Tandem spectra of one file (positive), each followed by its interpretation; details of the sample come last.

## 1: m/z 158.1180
m/z 55.935 intensidad 10, m/z 72.938 intensidad 6, m/z 90.948 intensidad 5, m/z 97.008 intensidad 6,
m/z 106.992 intensidad 20, m/z 112.112 intensidad 16 [C7H14N+], m/z 113.964 intensidad 34, m/z 125.003 intensidad 13,
m/z 128.951 intensidad 17, m/z 131.975 intensidad 7, m/z 135.946 intensidad 8, m/z 140.108 intensidad 100 [C8H14NO+],
m/z 141.111 intensidad 9, m/z 158.118 intensidad 35 [C8H16NO2+ (precursor)]
Which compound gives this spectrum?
The ion is C8H16NO2+. (p = 1.00). RT 59 s.

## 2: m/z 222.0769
m/z 55.055 intensidad 27 [C4H7+], m/z 70.066 intensidad 11 [C4H8N+], m/z 83.049 intensidad 12 [C5H7O+], m/z 84.045 intensidad 13 [C4H6NO+],
m/z 86.097 intensidad 14, m/z 87.044 intensidad 12 [C4H7O2+], m/z 101.060 intensidad 48 [C5H9O2+], m/z 107.049 intensidad 28 [C7H7O+],
m/z 109.029 intensidad 40 [C6H5O2+], m/z 116.071 intensidad 33, m/z 120.081 intensidad 27 [C8H10N+], m/z 122.061 intensidad 33 [C7H8NO+],
m/z 122.097 intensidad 41 [C8H12N+], m/z 129.103 intensidad 11, m/z 137.965 intensidad 14, m/z 141.959 intensidad 11,
m/z 146.064 intensidad 14, m/z 148.076 intensidad 42 [C9H10NO+], m/z 155.975 intensidad 25, m/z 156.983 intensidad 11,
m/z 166.087 intensidad 17 [C9H12NO2+], m/z 169.050 intensidad 14 [C8H9O4+], m/z 176.071 intensidad 80 [C10H10NO2+], m/z 177.957 intensidad 15,
m/z 178.123 intensidad 11, m/z 194.082 intensidad 29 [C10H12NO3+], m/z 200.973 intensidad 29, m/z 222.077 intensidad 100 [C11H12NO4+ (precursor)]
Which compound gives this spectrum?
The ion is C11H12NO4+. (p = 1.00). RT 54 s.

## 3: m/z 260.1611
m/z 58.066 intensidad 4 [C3H8N+], m/z 70.066 intensidad 10 [C4H8N+], m/z 72.081 intensidad 5 [C4H10N+], m/z 84.045 intensidad 10 [C4H6NO+],
m/z 84.081 intensidad 7 [C5H10N+], m/z 86.097 intensidad 78 [C5H12N+], m/z 100.076 intensidad 13 [C5H10NO+], m/z 101.060 intensidad 25 [C5H9O2+],
m/z 102.055 intensidad 4 [C4H8NO2+], m/z 109.029 intensidad 4 [C6H5O2+], m/z 116.071 intensidad 7 [C5H10NO2+], m/z 118.086 intensidad 15 [C5H12NO2+],
m/z 120.081 intensidad 6 [C8H10N+], m/z 129.066 intensidad 4 [C5H9N2O2+], m/z 129.103 intensidad 5 [C6H13N2O+], m/z 132.103 intensidad 6 [C6H14NO2+],
m/z 136.076 intensidad 7 [C8H10NO+], m/z 167.082 intensidad 13 [C8H11N2O2+], m/z 168.103 intensidad 5 [C9H14NO2+], m/z 195.077 intensidad 6,
m/z 198.113 intensidad 15 [C10H16NO3+], m/z 214.108 intensidad 6 [C10H16NO4+], m/z 216.123 intensidad 8 [C10H18NO4+], m/z 224.092 intensidad 8,
m/z 242.103 intensidad 5, m/z 242.150 intensidad 4 [C11H20N3O3+], m/z 244.118 intensidad 4, m/z 260.161 intensidad 100 [C11H22N3O4+ (precursor)]
What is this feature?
Ion formula probably C11H22N3O4+. (p = 0.59). RT 55 s.

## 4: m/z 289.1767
m/z 55.055 intensidad 5 [C4H7+], m/z 60.045 intensidad 3 [C2H6NO+], m/z 70.066 intensidad 2 [C4H8N+], m/z 74.060 intensidad 2 [C3H8NO+],
m/z 81.034 intensidad 3 [C5H5O+], m/z 83.049 intensidad 2 [C5H7O+], m/z 84.081 intensidad 2 [C5H10N+], m/z 86.060 intensidad 3 [C4H8NO+],
m/z 86.097 intensidad 9 [C5H12N+], m/z 87.055 intensidad 2 [C3H7N2O+], m/z 100.076 intensidad 4 [C5H10NO+], m/z 101.060 intensidad 22 [C5H9O2+],
m/z 102.063 intensidad 1, m/z 111.044 intensidad 1 [C6H7O2+], m/z 113.071 intensidad 2 [C5H9N2O+], m/z 118.087 intensidad 3 [C5H12NO2+],
m/z 126.092 intensidad 2 [C7H12NO+], m/z 131.082 intensidad 19 [C5H11N2O2+], m/z 132.102 intensidad 6 [C6H14NO2+], m/z 142.949 intensidad 1,
m/z 144.103 intensidad 1 [C7H14NO2+], m/z 146.081 intensidad 1 [C6H12NO3+], m/z 159.077 intensidad 9 [C6H11N2O3+], m/z 172.076 intensidad 1 [C11H10NO+],
m/z 189.124 intensidad 6 [C8H17N2O3+], m/z 246.134 intensidad 1 [C11H20NO5+], m/z 272.161 intensidad 2, m/z 289.176 intensidad 100 [C13H25N2O5+ (precursor)]
What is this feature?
The ion is C13H25N2O5+. Likely class: Carboxylic acids and derivatives. (p = 0.93). RT 49 s.

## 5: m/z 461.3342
m/z 72.081 intensidad 89 [C4H10N+], m/z 86.097 intensidad 100 [C5H12N+], m/z 87.100 intensidad 6, m/z 118.087 intensidad 6 [C5H12NO2+],
m/z 132.103 intensidad 11 [C6H14NO2+], m/z 185.166 intensidad 11 [C10H21N2O+], m/z 231.171 intensidad 91 [C11H23N2O3+], m/z 232.174 intensidad 9
Annotation?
The ion is C22H45N4O6+. Likely class: Carboxylic acids and derivatives. (p = 0.98). RT 53 s.

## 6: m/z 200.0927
m/z 70.066 intensidad 21 [C4H8N+], m/z 86.097 intensidad 18 [C5H12N+], m/z 95.049 intensidad 16 [C6H7O+], m/z 107.951 intensidad 15,
m/z 109.065 intensidad 16 [C7H9O+], m/z 112.076 intensidad 34 [C6H10NO+], m/z 115.980 intensidad 26, m/z 123.045 intensidad 16 [C7H7O2+],
m/z 123.080 intensidad 17, m/z 127.040 intensidad 14 [C6H7O3+], m/z 128.951 intensidad 60, m/z 131.975 intensidad 59,
m/z 135.946 intensidad 34, m/z 136.076 intensidad 22 [C8H10NO+], m/z 137.060 intensidad 65 [C8H9O2+], m/z 146.962 intensidad 15,
m/z 154.087 intensidad 39 [C8H12NO2+], m/z 155.071 intensidad 17 [C8H11O3+], m/z 156.102 intensidad 100 [C8H14NO2+], m/z 158.962 intensidad 36,
m/z 159.970 intensidad 32, m/z 165.055 intensidad 80 [C9H9O3+], m/z 176.975 intensidad 21, m/z 177.980 intensidad 14,
m/z 182.082 intensidad 49 [C9H12NO3+], m/z 183.066 intensidad 70 [C9H11O4+], m/z 184.097 intensidad 21, m/z 200.093 intensidad 27 [C9H14NO4+ (precursor)]
Identity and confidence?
The ion is C9H14NO4+. (p = 0.95). RT 56 s.

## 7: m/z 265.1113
m/z 86.097 intensidad 4 [C5H12N+], m/z 101.060 intensidad 4, m/z 120.081 intensidad 6 [C8H10N+], m/z 122.072 intensidad 100 [C6H8N3+],
m/z 123.075 intensidad 6, m/z 136.076 intensidad 6 [C8H10NO+], m/z 144.048 intensidad 25 [C6H10NOS+], m/z 165.103 intensidad 5 [C9H13N2O+],
m/z 250.145 intensidad 5
Which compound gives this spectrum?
The ion is C12H17N4OS+. Likely class: Diazines. (p = 1.00). RT 59 s.

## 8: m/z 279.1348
m/z 55.055 intensidad 4, m/z 70.066 intensidad 13 [C4H8N+], m/z 72.081 intensidad 11 [C4H10N+], m/z 84.081 intensidad 4 [C5H10N+],
m/z 86.097 intensidad 4 [C5H12N+], m/z 116.071 intensidad 57 [C5H10NO2+], m/z 117.074 intensidad 4, m/z 136.076 intensidad 100 [C8H10NO+],
m/z 137.080 intensidad 5, m/z 215.140 intensidad 5, m/z 261.124 intensidad 23, m/z 262.128 intensidad 4,
m/z 263.140 intensidad 5, m/z 279.134 intensidad 45 [C14H19N2O4+ (precursor)]
What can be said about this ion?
[M+H]+ of C14H18N2O4. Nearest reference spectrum tyrosyl-proline, c1cc(CC(N)C(=O)N2CCCC2C(=O)O)ccc1O; the fit is partial, so an isomer is as likely. Class: Carboxylic acids and derivatives. RT 43 s.

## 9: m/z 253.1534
m/z 55.055 intensidad 3 [C4H7+], m/z 60.045 intensidad 35 [C2H6NO+], m/z 70.066 intensidad 3 [C4H8N+], m/z 84.081 intensidad 5 [C5H10N+],
m/z 87.044 intensidad 4 [C4H7O2+], m/z 101.060 intensidad 6 [C5H9O2+], m/z 120.081 intensidad 41 [C8H10N+], m/z 121.084 intensidad 5,
m/z 136.076 intensidad 6 [C8H10NO+], m/z 137.060 intensidad 6 [C8H9O2+], m/z 140.035 intensidad 17, m/z 140.069 intensidad 9 [C5H11NNaO2+],
m/z 148.113 intensidad 10 [C10H14N+], m/z 150.092 intensidad 5 [C9H12NO+], m/z 153.103 intensidad 3 [C8H13N2O+], m/z 154.084 intensidad 7 [C6H13NNaO2+],
m/z 160.076 intensidad 3, m/z 166.087 intensidad 59 [C9H12NO2+], m/z 167.090 intensidad 8, m/z 175.124 intensidad 4 [C11H15N2+],
m/z 191.119 intensidad 4, m/z 207.114 intensidad 16, m/z 209.129 intensidad 6, m/z 235.108 intensidad 6,
m/z 236.092 intensidad 3, m/z 236.129 intensidad 8, m/z 237.124 intensidad 4, m/z 253.154 intensidad 100 [C11H22N2NaO3+ (precursor)]
Identity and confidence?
Ion C11H22N2NaO3+, likely [M+Na]+ of C11H22N2O3; structure open. Likely class: Carboxylic acids and derivatives. (p = 0.95). RT 53 s.
Possible structures for C11H22N2O3 [M+Na]+ (probability): ValylIsoleucine, CCC(C)C(NC(=O)C(N)C(C)C)C(=O)O: 0.05; Valylleucine, CC(C)CC(NC(=O)C(N)C(C)C)C(=O)O: 0.04; H-Ile-Val-OH, CCC(C)C(N)C(=O)NC(C(=O)O)C(C)C: 0.03; Leucylvaline, CC(C)CC(N)C(=O)NC(C(=O)O)C(C)C: 0.03; other: 0.85

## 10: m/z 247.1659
m/z 56.050 intensidad 7 [C3H6N+], m/z 69.070 intensidad 4 [C5H9+], m/z 70.066 intensidad 14 [C4H8N+], m/z 72.081 intensidad 4 [C4H10N+],
m/z 74.060 intensidad 7 [C3H8NO+], m/z 81.045 intensidad 10 [C4H5N2+], m/z 86.097 intensidad 100 [C5H12N+], m/z 87.100 intensidad 6,
m/z 104.053 intensidad 11, m/z 112.076 intensidad 9 [C6H10NO+], m/z 112.087 intensidad 6, m/z 116.071 intensidad 28 [C5H10NO2+],
m/z 121.065 intensidad 39 [C8H9O+], m/z 122.068 intensidad 4, m/z 124.087 intensidad 11, m/z 127.051 intensidad 69 [C5H7N2O2+],
m/z 128.054 intensidad 4, m/z 130.087 intensidad 4 [C6H12NO2+], m/z 134.082 intensidad 47 [C5H12NO3+], m/z 156.102 intensidad 42 [C8H14NO2+],
m/z 157.106 intensidad 5, m/z 170.118 intensidad 4 [C9H16NO2+], m/z 184.097 intensidad 5 [C9H14NO3+], m/z 202.108 intensidad 12 [C9H16NO4+],
m/z 230.104 intensidad 15, m/z 230.139 intensidad 5 [C11H20NO4+], m/z 247.166 intensidad 4 [C11H23N2O4+ (precursor)]
What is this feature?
Ion C11H23N2O4+, likely [M+H]+ of C11H22N2O4; structure open. Likely class: Carboxylic acids and derivatives. (p = 0.99). RT 52 s.

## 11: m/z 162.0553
m/z 59.050 intensidad 1, m/z 84.960 intensidad 1, m/z 100.040 intensidad 1, m/z 116.050 intensidad 2 [C8H6N+],
m/z 116.967 intensidad 1, m/z 134.061 intensidad 2 [C8H8NO+], m/z 139.983 intensidad 2, m/z 144.045 intensidad 16 [C9H6NO+],
m/z 145.048 intensidad 1, m/z 162.055 intensidad 100 [C9H8NO2+ (precursor)]
Annotation?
The ion is C9H8NO2+. (p = 1.00). RT 45 s.

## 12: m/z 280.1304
m/z 55.055 intensidad 13, m/z 70.029 intensidad 9 [C3H4NO+], m/z 70.066 intensidad 10 [C4H8N+], m/z 86.097 intensidad 12 [C5H12N+],
m/z 87.056 intensidad 43 [C3H7N2O+], m/z 91.055 intensidad 15 [C7H7+ benzyl/tropylium], m/z 101.060 intensidad 17, m/z 120.081 intensidad 82 [C8H10N+ phenylalanine immonium],
m/z 130.066 intensidad 10 [C9H8N+], m/z 166.087 intensidad 33 [C9H12NO2+ (*NC(Cc1ccccc1)C(=O)O)], m/z 175.087 intensidad 62 [C10H11N2O+], m/z 176.108 intensidad 10,
m/z 177.103 intensidad 29 [C10H13N2O+], m/z 182.061 intensidad 10 [C12H8NO+], m/z 182.082 intensidad 12, m/z 200.071 intensidad 100 [C12H10NO2+],
m/z 201.075 intensidad 13, m/z 204.103 intensidad 14, m/z 206.118 intensidad 9, m/z 217.098 intensidad 9 [C12H13N2O2+],
m/z 221.093 intensidad 46 [C11H13N2O3+ (*C(N)C(=O)NC(Cc1ccccc1)C(=O)O)], m/z 228.066 intensidad 9, m/z 234.113 intensidad 25, m/z 234.125 intensidad 15 [C12H16N3O2+],
m/z 245.093 intensidad 10 [C13H13N2O3+], m/z 246.077 intensidad 61, m/z 247.080 intensidad 11, m/z 263.103 intensidad 28 [C13H15N2O4+]
What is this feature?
Putatively asparaginyl-phenylalanine (C13H17N3O4, [M+H]+): NC(=O)CC(N)C(=O)NC(Cc1ccccc1)C(=O)O. Compound class: Carboxylic acids and derivatives. RT 55 s.

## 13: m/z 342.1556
m/z 59.050 intensidad 8 [C3H7O+], m/z 70.066 intensidad 11 [C4H8N+], m/z 71.050 intensidad 16 [C4H7O+], m/z 72.081 intensidad 8 [C4H10N+],
m/z 83.050 intensidad 5 [C5H7O+], m/z 84.081 intensidad 6 [C5H10N+], m/z 85.029 intensidad 100 [C4H5O2+], m/z 86.097 intensidad 6 [C5H12N+],
m/z 99.044 intensidad 5 [C5H7O2+], m/z 101.060 intensidad 18 [C5H9O2+], m/z 110.072 intensidad 8, m/z 111.045 intensidad 9 [C6H7O2+],
m/z 116.071 intensidad 21 [C5H10NO2+], m/z 118.087 intensidad 5 [C5H12NO2+], m/z 123.044 intensidad 9 [C7H7O2+], m/z 129.055 intensidad 8 [C6H9O3+],
m/z 130.087 intensidad 4 [C6H12NO2+], m/z 136.076 intensidad 21 [C8H10NO+], m/z 147.044 intensidad 7 [C9H7O2+], m/z 165.055 intensidad 29 [C9H9O3+],
m/z 182.082 intensidad 28 [C9H12NO3+], m/z 224.092 intensidad 4 [C11H14NO4+]
What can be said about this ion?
The ion is C16H24NO7+. (p = 0.97). RT 57 s.

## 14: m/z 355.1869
m/z 55.055 intensidad 6 [C4H7+], m/z 70.066 intensidad 15 [C4H8N+], m/z 72.081 intensidad 5 [C4H10N+], m/z 84.081 intensidad 11 [C5H10N+],
m/z 86.097 intensidad 6 [C5H12N+], m/z 97.061 intensidad 4, m/z 101.060 intensidad 10 [C5H9O2+], m/z 110.072 intensidad 5,
m/z 111.045 intensidad 4 [C6H7O2+], m/z 118.087 intensidad 7 [C5H12NO2+], m/z 120.081 intensidad 17 [C8H10N+], m/z 125.071 intensidad 18 [C6H9N2O+],
m/z 129.103 intensidad 8 [C6H13N2O+], m/z 134.097 intensidad 7 [C9H12N+], m/z 152.071 intensidad 11 [C8H10NO2+], m/z 162.092 intensidad 4 [C10H12NO+],
m/z 181.098 intensidad 8 [C9H13N2O2+], m/z 207.114 intensidad 21 [C11H15N2O2+], m/z 208.116 intensidad 5, m/z 209.129 intensidad 4 [C11H17N2O2+],
m/z 225.124 intensidad 29 [C11H17N2O3+], m/z 255.134 intensidad 4 [C12H19N2O4+], m/z 261.147 intensidad 4, m/z 303.083 intensidad 4,
m/z 309.182 intensidad 8 [C16H25N2O4+], m/z 310.129 intensidad 4 [C15H20NO6+], m/z 310.177 intensidad 4, m/z 355.187 intensidad 100 [C17H27N2O6+ (precursor)]
Identity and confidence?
Ion C17H27N2O6+; neutral C17H26N2O6, RDBE 6; structure open. RT 56 s.

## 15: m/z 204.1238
m/z 55.055 intensidad 8 [C4H7+], m/z 70.066 intensidad 20 [C4H8N+], m/z 71.050 intensidad 12 [C4H7O+], m/z 72.081 intensidad 49 [C4H10N+],
m/z 84.081 intensidad 8 [C5H10N+], m/z 86.060 intensidad 10 [C4H8NO+], m/z 86.097 intensidad 67 [C5H12N+], m/z 100.076 intensidad 9 [C5H10NO+],
m/z 101.060 intensidad 13 [C5H9O2+], m/z 108.045 intensidad 10 [C6H6NO+], m/z 120.081 intensidad 11 [C8H10N+], m/z 126.092 intensidad 69 [C7H12NO+],
m/z 132.102 intensidad 76 [C6H14NO2+], m/z 133.106 intensidad 13, m/z 134.082 intensidad 29 [C5H12NO3+], m/z 143.118 intensidad 13,
m/z 144.066 intensidad 8 [C6H10NO3+], m/z 144.102 intensidad 100 [C7H14NO2+], m/z 145.106 intensidad 12, m/z 154.087 intensidad 27 [C8H12NO2+],
m/z 157.105 intensidad 12, m/z 158.118 intensidad 12 [C8H16NO2+], m/z 160.040 intensidad 50, m/z 162.113 intensidad 26 [C7H16NO3+],
m/z 168.102 intensidad 11 [C9H14NO2+], m/z 176.071 intensidad 10, m/z 186.113 intensidad 43 [C9H16NO3+], m/z 204.124 intensidad 14 [C9H18NO4+ (precursor)]
Best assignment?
The ion is C9H18NO4+. Likely class: Carboxylic acids and derivatives. (p = 1.00). RT 46 s.

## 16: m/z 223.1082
m/z 101.060 intensidad 5 [C5H9O2+], m/z 120.081 intensidad 100 [C8H10N+ phenylalanine immonium], m/z 121.085 intensidad 9, m/z 122.097 intensidad 6 [C8H12N+],
m/z 166.087 intensidad 54 [C9H12NO2+ (*NC(Cc1ccccc1)C(=O)O)], m/z 167.090 intensidad 6, m/z 177.103 intensidad 21 [C10H13N2O+], m/z 200.973 intensidad 4,
m/z 223.108 intensidad 5 [C11H15N2O3+ (precursor)]
What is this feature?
C11H14N2O3, seen as [M+H]+. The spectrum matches Glycyl-L-phenylalanine, NCC(=O)NC(Cc1ccccc1)C(=O)O (MSI level 2). Belongs to Carboxylic acids and derivatives. RT 56 s.

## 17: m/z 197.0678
m/z 70.066 intensidad 4 [C4H8N+], m/z 97.076 intensidad 4 [C5H9N2+], m/z 112.087 intensidad 2, m/z 132.045 intensidad 6,
m/z 136.076 intensidad 2, m/z 140.046 intensidad 41 [C5H6N3O2+], m/z 141.049 intensidad 2, m/z 149.071 intensidad 3,
m/z 151.087 intensidad 3, m/z 152.071 intensidad 7, m/z 153.103 intensidad 9, m/z 158.056 intensidad 6 [C5H8N3O3+],
m/z 161.071 intensidad 5, m/z 170.081 intensidad 3, m/z 179.082 intensidad 18, m/z 180.066 intensidad 2,
m/z 182.045 intensidad 3, m/z 197.068 intensidad 100 [C7H9N4O3+ (precursor)]
Identity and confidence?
Ion C7H9N4O3+, likely [M+H]+ of C7H8N4O3; structure open. (p = 0.97). RT 52 s.
Possible structures for C7H8N4O3 [M+H]+ (probability): 1,7-dimethyluric acid, Cn1c(=O)[nH]c2[nH]c(=O)n(C)c2c1=O: 0.28; 1,9-dimethyluric acid, Cn1c(=O)[nH]c2c([nH]c(=O)n2C)c1=O: 0.04; 1,3-dimethyluric acid, Cn1c(=O)c2[nH]c(=O)[nH]c2n(C)c1=O: 0.04; other: 0.64

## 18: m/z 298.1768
m/z 55.055 intensidad 6 [C4H7+], m/z 70.066 intensidad 35 [C4H8N+], m/z 81.045 intensidad 21 [C4H5N2+], m/z 84.081 intensidad 11 [C5H10N+],
m/z 86.097 intensidad 13 [C5H12N+], m/z 87.044 intensidad 8 [C4H7O2+], m/z 95.061 intensidad 8 [C5H7N2+], m/z 101.060 intensidad 8 [C5H9O2+],
m/z 107.061 intensidad 19 [C6H7N2+], m/z 124.087 intensidad 28 [C6H10N3+], m/z 125.071 intensidad 31 [C6H9N2O+], m/z 142.098 intensidad 29 [C6H12N3O+],
m/z 154.098 intensidad 12 [C7H12N3O+], m/z 164.071 intensidad 6 [C9H10NO2+], m/z 182.093 intensidad 16 [C8H12N3O2+], m/z 187.108 intensidad 39 [C8H15N2O3+],
m/z 200.104 intensidad 11 [C8H14N3O3+], m/z 214.119 intensidad 7 [C9H16N3O3+], m/z 222.077 intensidad 8, m/z 252.124 intensidad 8 [C13H18NO4+],
m/z 253.155 intensidad 7 [C13H21N2O3+], m/z 262.156 intensidad 11 [C14H20N3O2+], m/z 264.087 intensidad 9, m/z 280.118 intensidad 6,
m/z 280.166 intensidad 100 [C14H22N3O3+], m/z 281.151 intensidad 5 [C14H21N2O4+], m/z 281.169 intensidad 19, m/z 298.177 intensidad 87 [C14H24N3O4+ (precursor)]
Annotation?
Ion C14H24N3O4+, likely [M+H]+ of C14H23N3O4; structure open. (p = 0.86). RT 48 s.
Possible structures for C14H23N3O4 [M+H]+ (probability): O=C(O)CCCCCCC(=O)NC(CO)Cc1cnc[nH]1 (in silico): 0.18; other: 0.82

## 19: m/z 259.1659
m/z 55.055 intensidad 5 [C4H7+], m/z 70.066 intensidad 3 [C4H8N+], m/z 83.050 intensidad 2 [C5H7O+], m/z 84.045 intensidad 8 [C4H6NO+],
m/z 84.081 intensidad 3 [C5H10N+], m/z 86.097 intensidad 15 [C5H12N+], m/z 100.076 intensidad 2 [C5H10NO+], m/z 101.060 intensidad 26 [C5H9O2+],
m/z 102.055 intensidad 2 [C4H8NO2+], m/z 102.063 intensidad 2, m/z 114.092 intensidad 2 [C6H12NO+], m/z 116.071 intensidad 1 [C5H10NO2+],
m/z 121.065 intensidad 3 [C8H9O+], m/z 129.066 intensidad 2 [C5H9N2O2+], m/z 130.050 intensidad 1 [C5H8NO3+], m/z 132.102 intensidad 13 [C6H14NO2+],
m/z 138.092 intensidad 1 [C8H12NO+], m/z 141.066 intensidad 1 [C6H9N2O2+], m/z 152.107 intensidad 1 [C9H14NO+], m/z 159.113 intensidad 3 [C7H15N2O2+],
m/z 197.129 intensidad 15 [C10H17N2O2+], m/z 198.113 intensidad 9 [C10H16NO3+], m/z 214.108 intensidad 2 [C10H16NO4+], m/z 216.124 intensidad 5 [C10H18NO4+],
m/z 233.093 intensidad 1, m/z 242.150 intensidad 2, m/z 243.135 intensidad 11 [C11H19N2O4+], m/z 259.166 intensidad 100 [C12H23N2O4+ (precursor)]
Annotation?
The ion is C12H23N2O4+. (p = 0.99). RT 44 s.

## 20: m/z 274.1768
m/z 72.081 intensidad 40 [C4H10N+], m/z 84.081 intensidad 5 [C5H10N+], m/z 86.097 intensidad 9 [C5H12N+], m/z 118.087 intensidad 13 [C5H12NO2+],
m/z 129.103 intensidad 100 [C6H13N2O+], m/z 130.087 intensidad 5 [C6H12NO2+], m/z 130.106 intensidad 7, m/z 130.123 intensidad 10 [C7H16NO+],
m/z 157.098 intensidad 25 [C7H13N2O2+], m/z 161.092 intensidad 6 [C6H13N2O3+]
Identity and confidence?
Ion C12H24N3O4+, likely [M+H]+ of C12H23N3O4; structure open. (p = 0.96). RT 50 s.
Possible structures for C12H23N3O4 [M+H]+ (probability): Gly-Val-Val, CC(C)C(NC(=O)C(NC(=O)CN)C(C)C)C(=O)O: 0.45; Val-Gly-Val, CC(C)C(N)C(=O)NCC(=O)NC(C(=O)O)C(C)C: 0.05; other: 0.50

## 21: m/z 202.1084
m/z 72.081 intensidad 37 [C4H10N+], m/z 84.081 intensidad 6 [C5H10N+], m/z 86.097 intensidad 16 [C5H12N+], m/z 100.076 intensidad 6 [C5H10NO+],
m/z 112.076 intensidad 49 [C6H10NO+], m/z 126.092 intensidad 5 [C7H12NO+], m/z 132.102 intensidad 62 [C6H14NO2+], m/z 143.118 intensidad 13,
m/z 144.102 intensidad 6 [C7H14NO2+], m/z 156.102 intensidad 100 [C8H14NO2+], m/z 157.106 intensidad 8, m/z 186.113 intensidad 4
Which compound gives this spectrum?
The ion is C9H16NO4+. Likely class: Carboxylic acids and derivatives. (p = 0.99). RT 47 s.

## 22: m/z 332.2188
m/z 70.066 intensidad 7 [C4H8N+], m/z 72.081 intensidad 73 [C4H10N+], m/z 73.084 intensidad 5, m/z 84.081 intensidad 9 [C5H10N+],
m/z 86.097 intensidad 100 [C5H12N+], m/z 98.060 intensidad 4 [C5H8NO+], m/z 101.060 intensidad 7 [C5H9O2+], m/z 103.062 intensidad 4,
m/z 105.070 intensidad 7 [C8H9+], m/z 115.076 intensidad 5 [C6H11O2+], m/z 116.071 intensidad 6 [C5H10NO2+], m/z 118.087 intensidad 6 [C5H12NO2+],
m/z 120.066 intensidad 5 [C4H10NO3+], m/z 123.045 intensidad 4 [C7H7O2+], m/z 129.103 intensidad 6 [C6H13N2O+], m/z 130.050 intensidad 5 [C5H8NO3+],
m/z 185.166 intensidad 72 [C10H21N2O+], m/z 186.124 intensidad 18 [C8H16N3O2+], m/z 186.169 intensidad 5, m/z 201.124 intensidad 4 [C9H17N2O3+],
m/z 213.160 intensidad 22 [C11H21N2O2+], m/z 214.119 intensidad 5 [C9H16N3O3+], m/z 215.139 intensidad 9 [C10H19N2O3+], m/z 229.098 intensidad 6,
m/z 229.118 intensidad 4 [C10H17N2O4+], m/z 233.149 intensidad 5, m/z 314.209 intensidad 5 [C15H28N3O4+], m/z 315.098 intensidad 13
Which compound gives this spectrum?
Ion C15H30N3O5+, likely [M+H]+ of C15H29N3O5; structure open. (p = 0.95). RT 51 s.
Possible structures for C15H29N3O5 [M+H]+ (probability): Leu-Val-Thr, CC(C)CC(N)C(=O)NC(C(=O)NC(C(=O)O)C(C)O)C(C)C: 0.08; Ile-Val-Thr, CCC(C)C(N)C(=O)NC(C(=O)NC(C(=O)O)C(C)O)C(C)C: 0.03; other: 0.89

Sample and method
Source: Homo sapiens
Mass spectrometer: Q Exactive
Run details: material form: aqueous; material: feces; extract: methanol-water (1:1); method: Q Exactive, C18 reverse phase, positive mode; treatment: vegan diet
Study: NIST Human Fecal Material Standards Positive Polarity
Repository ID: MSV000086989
